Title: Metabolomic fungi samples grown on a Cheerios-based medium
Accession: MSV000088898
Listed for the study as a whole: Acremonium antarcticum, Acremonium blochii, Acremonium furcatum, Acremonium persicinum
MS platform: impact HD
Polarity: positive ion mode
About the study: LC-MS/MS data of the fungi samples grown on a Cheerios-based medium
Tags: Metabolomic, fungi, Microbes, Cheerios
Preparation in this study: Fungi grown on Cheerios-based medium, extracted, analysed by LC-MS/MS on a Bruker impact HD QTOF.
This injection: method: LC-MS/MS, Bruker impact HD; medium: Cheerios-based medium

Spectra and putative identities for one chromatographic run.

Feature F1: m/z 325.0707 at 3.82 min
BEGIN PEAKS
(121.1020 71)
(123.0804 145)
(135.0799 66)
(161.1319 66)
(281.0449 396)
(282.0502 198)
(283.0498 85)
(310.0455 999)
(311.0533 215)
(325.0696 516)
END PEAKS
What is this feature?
Ion formula C18H13O6+; adduct and structure open. Another ion of the same compound would help confirm this.
Fragment ions: 310.0455 C17H10O6+•; 311.0533 C17H11O6+; 325.0696 C18H13O6+ precursor

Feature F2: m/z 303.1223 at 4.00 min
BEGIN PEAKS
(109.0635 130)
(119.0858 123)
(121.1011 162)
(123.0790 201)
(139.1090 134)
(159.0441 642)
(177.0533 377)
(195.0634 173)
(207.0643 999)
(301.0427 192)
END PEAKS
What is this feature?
Ion formula C17H19O5+; adduct and structure open. Likely class: Isocoumarans.
Fragment ions: 109.0635 C7H9O+; 119.0858 C9H11+; 121.1011 C9H13+; 159.0441 C10H7O2+; 177.0533 C10H9O3+; 207.0643 C11H11O4+
Candidates for C17H20O6 [M+H-H2O]+, with the chance of each: mycophenolic acid, COc1c(C)c2c(c(O)c1CC=C(C)CCC(=O)O)C(=O)OC2 0.30; COc1c(CC=C(C)CCC(=O)O)c(O)c(C)c2c1C(=O)OC2 0.04; COc1c(C)c2c(c(O)c1CC=CCCCC(=O)O)C(=O)OC2 0.04; other 0.62

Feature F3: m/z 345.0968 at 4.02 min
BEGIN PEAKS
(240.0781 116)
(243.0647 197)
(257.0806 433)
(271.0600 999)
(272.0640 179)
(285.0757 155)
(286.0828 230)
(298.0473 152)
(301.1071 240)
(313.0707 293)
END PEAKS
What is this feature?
[M+H]+, C18H16O7, O(C)C(=O)C1=CC(=O)C=C(OC)C12Oc1cc(C)cc(OC)c1C2=O, Trypacidin [level 2] Stereochemistry is not determined.
Fragment ions: 240.0781 C15H12O3+•; 243.0647 C14H11O4+; 257.0806 C15H13O4+; 271.0600 C15H11O5+; 286.0828 C16H14O5+•

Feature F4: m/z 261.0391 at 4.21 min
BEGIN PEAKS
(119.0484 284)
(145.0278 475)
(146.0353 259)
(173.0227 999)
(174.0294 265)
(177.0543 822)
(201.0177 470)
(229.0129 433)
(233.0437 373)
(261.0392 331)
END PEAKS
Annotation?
Best ion formula, uncertain: C13H9O6+.
Fragment ions: 145.0278 C9H5O2+; 146.0353 C9H6O2+•; 177.0543 C10H9O3+; 233.0437 C12H9O5+; 261.0392 C13H9O6+ precursor

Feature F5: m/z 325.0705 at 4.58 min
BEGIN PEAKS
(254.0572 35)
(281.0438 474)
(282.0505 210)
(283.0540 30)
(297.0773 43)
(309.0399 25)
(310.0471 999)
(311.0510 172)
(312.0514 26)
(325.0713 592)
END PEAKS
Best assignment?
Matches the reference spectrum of Sterigmatocystin. Formula C18H12O6, ion [M+H]+, structure COc1cc2c(c3oc4cccc(O)c4c(=O)c13)C1C=COC1O2. Belongs to Sterigmatocystins.
Fragment ions: 281.0438 C16H9O5+; 282.0505 C16H10O5+•; 325.0713 C18H13O6+ precursor

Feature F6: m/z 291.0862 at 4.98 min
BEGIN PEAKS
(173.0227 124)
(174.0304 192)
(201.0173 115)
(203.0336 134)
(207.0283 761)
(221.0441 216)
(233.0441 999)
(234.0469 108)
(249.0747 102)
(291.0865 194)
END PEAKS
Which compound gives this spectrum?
Ion formula C15H15O6+; adduct and structure open.
Fragment ions: 174.0304 C10H6O3+•; 203.0336 C11H7O4+; 207.0283 C10H7O5+; 221.0441 C11H9O5+; 233.0441 C12H9O5+; 249.0747 C13H13O5+; 291.0865 C15H15O6+ precursor

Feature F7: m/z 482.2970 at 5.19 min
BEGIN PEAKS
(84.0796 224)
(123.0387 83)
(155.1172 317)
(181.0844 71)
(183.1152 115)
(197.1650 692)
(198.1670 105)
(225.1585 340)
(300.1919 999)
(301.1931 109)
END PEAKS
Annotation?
Likely formula C23H39N5O6 ([M+H]+, ion C23H40N5O6+).
Fragment ions: 84.0796 C5H10N+; 155.1172 C8H15N2O+; 181.0844 C10H13O3+; 183.1152 C14H15+; 197.1650 C11H21N2O+; 225.1585 C12H21N2O2+

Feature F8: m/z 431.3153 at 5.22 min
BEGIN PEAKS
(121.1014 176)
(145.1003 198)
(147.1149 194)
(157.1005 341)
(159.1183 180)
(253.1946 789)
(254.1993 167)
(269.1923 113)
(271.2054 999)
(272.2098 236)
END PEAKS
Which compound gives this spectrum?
Likely formula C27H42O4 ([M+H]+, ion C27H43O4+). Likely class: Steroids and steroid derivatives.
Fragment ions: 121.1014 C9H13+; 145.1003 C11H13+; 157.1005 C12H13+; 253.1946 C19H25+; 271.2054 C19H27O+

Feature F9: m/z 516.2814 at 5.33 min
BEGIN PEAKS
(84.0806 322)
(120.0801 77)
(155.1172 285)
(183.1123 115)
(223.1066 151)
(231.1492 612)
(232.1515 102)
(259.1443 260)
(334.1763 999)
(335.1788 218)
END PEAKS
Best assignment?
Likely formula C26H37N5O6 ([M+H]+, ion C26H38N5O6+).
Fragment ions: 84.0806 C5H10N+; 120.0801 C8H10N+; 155.1172 C8H15N2O+; 183.1123 C9H15N2O2+; 223.1066 C11H15N2O3+; 231.1492 C14H19N2O+; 334.1763 C19H26O5+•

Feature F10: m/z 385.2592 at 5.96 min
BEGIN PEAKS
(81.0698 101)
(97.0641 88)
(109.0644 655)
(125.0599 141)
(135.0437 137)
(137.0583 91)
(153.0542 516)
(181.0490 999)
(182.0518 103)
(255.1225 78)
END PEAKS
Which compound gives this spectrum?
Likely formula C21H36O6 ([M+H]+, ion C21H37O6+).
Fragment ions: 81.0698 C6H9+; 97.0641 C6H9O+; 109.0644 C7H9O+; 125.0599 C7H9O2+; 135.0437 C8H7O2+; 137.0583 C8H9O2+; 153.0542 C8H9O3+; 181.0490 C9H9O4+; 255.1225 C13H19O5+
Candidates for C21H36O6 [M+H]+, with the chance of each: tributyl cyclohexane-1,2,3-tricarboxylate, CCCCOC(=O)C1CCCC(C(=O)OCCCC)C1C(=O)OCCCC 0.11; tributyl cyclohexane-1,2,4-tricarboxylate, CCCCOC(=O)C1CCC(C(=O)OCCCC)C(C(=O)OCCCC)C1 0.07; tributyl cyclohexane-1,3,5-tricarboxylate, CCCCOC(=O)C1CC(C(=O)OCCCC)CC(C(=O)OCCCC)C1 0.04; tris(2-methylpropyl) cyclohexane-1,2,3-tricarboxylate, CC(C)COC(=O)C1CCCC(C(=O)OCC(C)C)C1C(=O)OCC(C)C 0.03; other 0.75

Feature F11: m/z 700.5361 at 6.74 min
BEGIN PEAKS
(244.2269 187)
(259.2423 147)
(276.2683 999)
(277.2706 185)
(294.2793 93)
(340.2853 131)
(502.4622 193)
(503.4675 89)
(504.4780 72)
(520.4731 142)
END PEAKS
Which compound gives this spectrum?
[M+H]+ of HexCer 33:2;O3, C39H73NO9.
Fragment ions: 244.2269 C14H30NO2+; 276.2683 C19H34N+

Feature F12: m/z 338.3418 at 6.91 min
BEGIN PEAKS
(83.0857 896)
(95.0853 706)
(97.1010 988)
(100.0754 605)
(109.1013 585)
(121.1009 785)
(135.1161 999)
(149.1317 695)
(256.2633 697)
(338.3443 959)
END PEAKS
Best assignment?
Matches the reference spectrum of FA 22:1 amide: C22H43NO, ion [M+H]+. Double-bond position and branching are not determined.
Fragment ions: 83.0857 C6H11+; 95.0853 C7H11+; 97.1010 C7H13+; 100.0754 C5H10NO+; 109.1013 C8H13+; 121.1009 C9H13+; 135.1161 C10H15+; 149.1317 C11H17+; 338.3443 C22H44NO+ precursor
